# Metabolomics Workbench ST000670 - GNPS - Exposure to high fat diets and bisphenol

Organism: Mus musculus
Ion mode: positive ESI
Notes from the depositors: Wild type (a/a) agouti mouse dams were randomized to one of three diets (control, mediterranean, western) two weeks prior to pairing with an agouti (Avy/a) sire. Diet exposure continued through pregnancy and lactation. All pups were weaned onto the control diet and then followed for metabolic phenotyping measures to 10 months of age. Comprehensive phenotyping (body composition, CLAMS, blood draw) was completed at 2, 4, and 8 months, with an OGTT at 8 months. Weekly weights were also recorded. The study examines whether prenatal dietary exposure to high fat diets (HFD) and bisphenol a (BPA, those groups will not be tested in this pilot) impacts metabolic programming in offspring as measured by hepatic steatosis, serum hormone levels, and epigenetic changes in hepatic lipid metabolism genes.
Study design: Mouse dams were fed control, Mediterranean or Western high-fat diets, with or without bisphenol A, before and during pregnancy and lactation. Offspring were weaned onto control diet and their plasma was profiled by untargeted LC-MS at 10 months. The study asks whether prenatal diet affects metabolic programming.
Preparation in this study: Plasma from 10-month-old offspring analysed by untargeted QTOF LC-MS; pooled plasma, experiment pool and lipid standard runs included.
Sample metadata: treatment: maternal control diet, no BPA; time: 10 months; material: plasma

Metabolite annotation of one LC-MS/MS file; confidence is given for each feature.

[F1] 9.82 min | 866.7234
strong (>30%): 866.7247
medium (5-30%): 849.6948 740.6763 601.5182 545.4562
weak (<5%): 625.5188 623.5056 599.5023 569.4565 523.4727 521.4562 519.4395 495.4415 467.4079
Ion formula C55H96NO6+; adduct and structure open. Estimated probability 0.97.
Assigned peaks: 866.7247 C55H96NO6+ precursor; 849.6948 C55H93O6+; 740.6763 C45H90NO6+; 625.5188 C41H69O4+; 623.5056 C41H67O4+; 601.5182 C39H69O4+; 599.5023 C39H67O4+; 569.4565 C37H61O4+; 545.4562 C35H61O4+; 523.4727 C33H63O4+; 521.4562 C33H61O4+; 519.4395 C33H59O4+; 495.4415 C31H59O4+; 467.4079 C29H55O4+

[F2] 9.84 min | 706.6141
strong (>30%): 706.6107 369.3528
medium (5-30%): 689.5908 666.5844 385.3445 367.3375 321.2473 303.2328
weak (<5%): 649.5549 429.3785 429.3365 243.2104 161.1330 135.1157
Ion formula C47H80NO3+; adduct and structure open. Class: Steroids and steroid derivatives. Estimated probability 1.00.
Assigned peaks: 706.6107 C47H80NO3+ precursor; 689.5908 C47H77O3+; 666.5844 C44H76NO3+; 385.3445 C27H45O+; 369.3528 C27H45+; 367.3375 C27H43+; 303.2328 C20H31O2+; 161.1330 C12H17+

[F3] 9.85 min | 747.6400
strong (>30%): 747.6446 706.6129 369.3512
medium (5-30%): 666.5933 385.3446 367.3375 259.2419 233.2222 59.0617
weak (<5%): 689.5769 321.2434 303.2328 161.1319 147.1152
Ion formula C49H83N2O3+; adduct and structure open. Another ion of the same compound would help confirm this. Estimated probability 0.95.
Assigned peaks: 747.6446 C49H83N2O3+ precursor; 706.6129 C47H80NO3+; 369.3512 C27H45+; 367.3375 C27H43+; 321.2434 C20H33O3+; 303.2328 C20H31O2+; 259.2419 C19H31+; 233.2222 C12H29N2O2+; 161.1319 C12H17+

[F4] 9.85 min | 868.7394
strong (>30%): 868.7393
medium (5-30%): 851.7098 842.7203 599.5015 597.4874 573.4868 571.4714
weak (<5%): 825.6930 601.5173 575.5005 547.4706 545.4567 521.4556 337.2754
Ion formula C55H98NO6+; adduct and structure open. Class: Glycerolipids. Estimated probability 1.00.
Assigned peaks: 868.7393 C55H98NO6+ precursor; 851.7098 C55H95O6+; 842.7203 C53H96NO6+; 825.6930 C53H93O6+; 601.5173 C39H69O4+; 599.5015 C39H67O4+; 597.4874 C39H65O4+; 575.5005 C37H67O4+; 573.4868 C37H65O4+; 571.4714 C37H63O4+; 547.4706 C35H63O4+; 545.4567 C35H61O4+; 521.4556 C33H61O4+; 337.2754 C21H37O3+

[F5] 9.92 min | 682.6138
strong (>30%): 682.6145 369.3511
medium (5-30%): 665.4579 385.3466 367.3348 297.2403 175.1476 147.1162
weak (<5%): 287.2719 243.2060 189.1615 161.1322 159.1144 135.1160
Lipid CE 18:2;O (C45H76O3, [M+NH4]+); chains and positions are not fixed. Estimated probability 0.90.
Assigned peaks: 682.6145 C45H80NO3+ precursor; 385.3466 C27H45O+; 369.3511 C27H45+; 367.3348 C27H43+; 175.1476 C13H19+; 161.1322 C12H17+; 147.1162 C11H15+; 135.1160 C10H15+

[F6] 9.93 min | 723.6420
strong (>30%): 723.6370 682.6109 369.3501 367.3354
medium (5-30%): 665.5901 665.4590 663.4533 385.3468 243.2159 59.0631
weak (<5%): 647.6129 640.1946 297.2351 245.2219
Ion formula C47H83N2O3+; adduct and structure open. Another ion of the same compound would help confirm this. Estimated probability 0.92.
Assigned peaks: 723.6370 C47H83N2O3+ precursor; 682.6109 C45H80NO3+; 665.5901 C45H77O3+; 385.3468 C27H45O+; 367.3354 C27H43+

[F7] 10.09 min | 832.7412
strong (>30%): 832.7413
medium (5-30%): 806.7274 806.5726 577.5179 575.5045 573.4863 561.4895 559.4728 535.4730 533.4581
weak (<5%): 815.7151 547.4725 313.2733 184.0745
Ion formula C52H98NO6+; adduct and structure open. Class: Glycerolipids. Estimated probability 1.00.
Assigned peaks: 832.7413 C52H98NO6+ precursor; 815.7151 C52H95O6+; 806.7274 C50H96NO6+; 577.5179 C37H69O4+; 575.5045 C37H67O4+; 573.4863 C37H65O4+; 561.4895 C36H65O4+; 559.4728 C36H63O4+; 547.4725 C35H63O4+; 535.4730 C34H63O4+; 533.4581 C34H61O4+; 313.2733 C19H37O3+

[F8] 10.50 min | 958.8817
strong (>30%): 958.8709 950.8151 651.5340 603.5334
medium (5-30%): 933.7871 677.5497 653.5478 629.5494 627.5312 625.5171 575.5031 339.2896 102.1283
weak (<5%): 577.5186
Best ion formula, uncertain: C61H116NO6+.
Assigned peaks: 958.8709 C61H116NO6+ precursor; 629.5494 C41H73O4+; 603.5334 C39H71O4+; 577.5186 C37H69O4+; 575.5031 C37H67O4+; 339.2896 C21H39O3+

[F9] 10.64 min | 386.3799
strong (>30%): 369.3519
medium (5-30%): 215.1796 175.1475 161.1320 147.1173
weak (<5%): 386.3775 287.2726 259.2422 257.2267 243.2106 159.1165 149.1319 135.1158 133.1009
Ion formula C27H48N+; adduct and structure open. Class: Steroids and steroid derivatives. Estimated probability 1.00.
Assigned peaks: 386.3775 C27H48N+ precursor; 369.3519 C27H45+; 215.1796 C16H23+; 175.1475 C13H19+; 161.1320 C12H17+; 147.1173 C11H15+

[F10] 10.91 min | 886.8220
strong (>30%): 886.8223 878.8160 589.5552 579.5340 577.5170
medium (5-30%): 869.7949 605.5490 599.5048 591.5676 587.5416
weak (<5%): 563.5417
Ion C57H108NO5+, likely [M+NH4]+ of C57H104O5; structure open. Class: Glycerolipids. Estimated probability 0.91.
Assigned peaks: 886.8223 C57H108NO5+ precursor; 869.7949 C57H105O5+; 605.5490 C39H73O4+; 589.5552 C39H73O3+; 587.5416 C39H71O3+; 579.5340 C37H71O4+; 577.5170 C37H69O4+

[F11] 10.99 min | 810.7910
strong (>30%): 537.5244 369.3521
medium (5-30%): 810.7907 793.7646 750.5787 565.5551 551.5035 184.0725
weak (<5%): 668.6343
Best ion formula, uncertain: C51H104NO5+.
Assigned peaks: 810.7907 C51H104NO5+ precursor; 793.7646 C51H101O5+; 565.5551 C37H73O3+; 537.5244 C35H69O3+; 369.3521 C27H45+

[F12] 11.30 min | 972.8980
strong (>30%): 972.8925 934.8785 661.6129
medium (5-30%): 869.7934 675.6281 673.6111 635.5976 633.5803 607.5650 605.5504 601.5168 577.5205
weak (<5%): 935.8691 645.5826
Ion formula C62H118NO6+; adduct and structure open. Estimated probability 0.91.
Assigned peaks: 972.8925 C62H118NO6+ precursor; 934.8785 C59H116NO6+; 869.7934 C57H105O5+; 675.6281 C44H83O4+; 673.6111 C44H81O4+; 661.6129 C43H81O4+; 635.5976 C41H79O4+; 633.5803 C41H77O4+; 607.5650 C39H75O4+; 605.5504 C39H73O4+; 601.5168 C39H69O4+; 577.5205 C37H69O4+

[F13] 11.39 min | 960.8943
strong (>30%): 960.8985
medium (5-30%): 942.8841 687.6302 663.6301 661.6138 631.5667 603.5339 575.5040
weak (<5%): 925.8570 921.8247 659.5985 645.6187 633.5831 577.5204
Ion formula C61H118NO6+; adduct and structure open. Class: Glycerolipids. Estimated probability 1.00.
Assigned peaks: 960.8985 C61H118NO6+ precursor; 942.8841 C61H116NO5+; 925.8570 C61H113O5+; 687.6302 C45H83O4+; 663.6301 C43H83O4+; 661.6138 C43H81O4+; 659.5985 C43H79O4+; 645.6187 C43H81O3+; 633.5831 C41H77O4+; 631.5667 C41H75O4+; 603.5339 C39H71O4+; 577.5204 C37H69O4+; 575.5040 C37H67O4+

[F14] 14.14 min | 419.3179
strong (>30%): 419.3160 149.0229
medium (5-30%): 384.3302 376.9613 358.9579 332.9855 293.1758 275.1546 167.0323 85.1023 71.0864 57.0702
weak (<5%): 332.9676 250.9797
Ion formula C26H43O4+; adduct and structure open. Estimated probability 0.94.
Assigned peaks: 419.3160 C26H43O4+ precursor; 293.1758 C17H25O4+; 149.0229 C8H5O3+; 85.1023 C6H13+; 71.0864 C5H11+; 57.0702 C4H9+
Structure candidates for C26H42O4 [M+H]+, most likely first: 6% 2-(16-methylheptadecoxycarbonyl)benzoic acid, CC(C)CCCCCCCCCCCCCCCOC(=O)c1ccccc1C(=O)O; 4% 2-(15-methylheptadecoxycarbonyl)benzoic acid, CCC(C)CCCCCCCCCCCCCCOC(=O)c1ccccc1C(=O)O; 4% Diisononyl phthalate, CC(C)CCCCCCOC(=O)c1ccccc1C(=O)OCCCCCCC(C)C; 4% bis(2,4-dimethylheptyl) benzene-1,2-dicarboxylate, CCCC(C)CC(C)COC(=O)c1ccccc1C(=O)OCC(C)CC(C)CCC; 82% not listed
